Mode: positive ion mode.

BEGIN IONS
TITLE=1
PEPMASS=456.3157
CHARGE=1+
59.0489 39 C3H7O+
103.0751 14 C5H11O2+
115.0748 4 C6H11O2+
117.0546 6 C5H9O3+
117.0908 6 C6H13O2+
131.0700 100 C6H11O3+
382.1432 5
456.3117 7 precursor
END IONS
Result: C21H46NO9+; most likely C21H42O9 as [M+NH4]+. No structure assigned. Retention time: 695 s.
Structure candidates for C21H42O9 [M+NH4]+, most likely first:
- CC(O)COC(C)COC(C)COC(C)COC(C)COC(C)COC(C)C(=O)O (in silico) (0.15)
- CC(O)COC(C)COC(C)COC(C)COC(C)COC(C)COCCC(=O)O (0.05)
- other (0.80)

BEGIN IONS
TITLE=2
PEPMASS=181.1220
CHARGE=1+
81.0696 1 C6H9+ loss of C5H8O2
93.0695 3 C7H9+ loss of C4H8O2
95.0852 3 C7H11+ loss of C4H6O2
107.0852 5 C8H11+ loss of C3H6O2
109.1010 1 C8H13+ loss of C3H4O2
111.0441 1
119.0853 1 C9H11+ loss of C2H6O2
121.0646 2
121.1009 5 C9H13+ loss of C2H4O2
123.0801 1 C8H11O+ loss of C3H6O
125.0595 2 C7H9O2+ loss of C4H8
135.0802 2
135.1166 14 C10H15+ loss of CH2O2
137.1318 1 C10H17+ loss of CO2
139.0750 3 C8H11O2+ loss of C3H6
145.1009 3 C11H13+ loss of 2 H2O
153.0699 1
153.1270 1 C10H17O+ loss of CO
163.0756 1
163.1115 14 C11H15O+ loss of H2O
166.0774 2
181.1219 100 precursor
END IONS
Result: Putatively Dihydroactinidiolide (C11H16O2, [M+H]+): CC1(C)CCCC2(C)OC(=O)C=C12 Isomers are not excluded. Retention time: 713 s.

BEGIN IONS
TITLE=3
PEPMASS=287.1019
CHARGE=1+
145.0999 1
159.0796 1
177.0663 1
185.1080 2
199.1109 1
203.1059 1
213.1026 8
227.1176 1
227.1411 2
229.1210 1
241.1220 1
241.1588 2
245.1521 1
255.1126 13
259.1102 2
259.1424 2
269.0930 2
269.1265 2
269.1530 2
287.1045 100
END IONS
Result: No annotation. Retention time: 608 s.

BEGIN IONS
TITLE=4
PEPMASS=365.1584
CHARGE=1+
69.0696 12 C5H9+
87.0800 2
193.0128 100 C9H5O5+ loss of C10H20O2
203.0702 2
211.0228 6 C9H7O6+ loss of C10H18O
243.0648 3
279.0860 18 C14H15O6+ loss of C5H10O
365.1559 9 precursor
END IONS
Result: Tentative composition C19H25O7+. Retention time: 652 s.

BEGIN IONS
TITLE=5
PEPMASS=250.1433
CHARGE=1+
97.0644 8 C6H9O+ loss of C8H11NO2
105.0697 5 C8H9+ loss of C6H11NO3
134.0966 4 C9H12N+ loss of C5H8O3
160.0381 2
162.0911 5 C10H12NO+ loss of C4H8O2
162.1270 4 C11H16N+ loss of C3H4O3
182.0493 17
190.0859 4 C11H12NO2+ loss of C3H8O
190.1222 24 C12H16NO+ loss of C2H4O2
191.1299 4 C12H17NO+•
194.0488 2
198.0378 2
204.0766 5
204.1017 2 C12H14NO2+ loss of C2H6O
204.1373 4 C13H18NO+ loss of CH2O2
205.0967 15
217.9984 2
218.1170 4 C13H16NO2+ loss of CH4O
232.1331 19 C14H18NO2+ loss of H2O
233.0012 2
235.1091 2
250.1420 100 precursor
END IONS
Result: Ion formula C14H20NO3+; adduct and structure open. Retention time: 660 s.

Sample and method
Source given for the study: environmental samples
Acquired on: Q Exactive
Study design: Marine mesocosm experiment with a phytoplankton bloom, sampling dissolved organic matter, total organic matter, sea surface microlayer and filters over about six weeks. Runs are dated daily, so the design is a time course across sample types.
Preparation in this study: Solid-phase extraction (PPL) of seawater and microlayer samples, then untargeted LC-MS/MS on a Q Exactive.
Extract: solid-phase extraction (PPL)
Material: dissolved organic matter
Setting: seaspray mesocosm
Title: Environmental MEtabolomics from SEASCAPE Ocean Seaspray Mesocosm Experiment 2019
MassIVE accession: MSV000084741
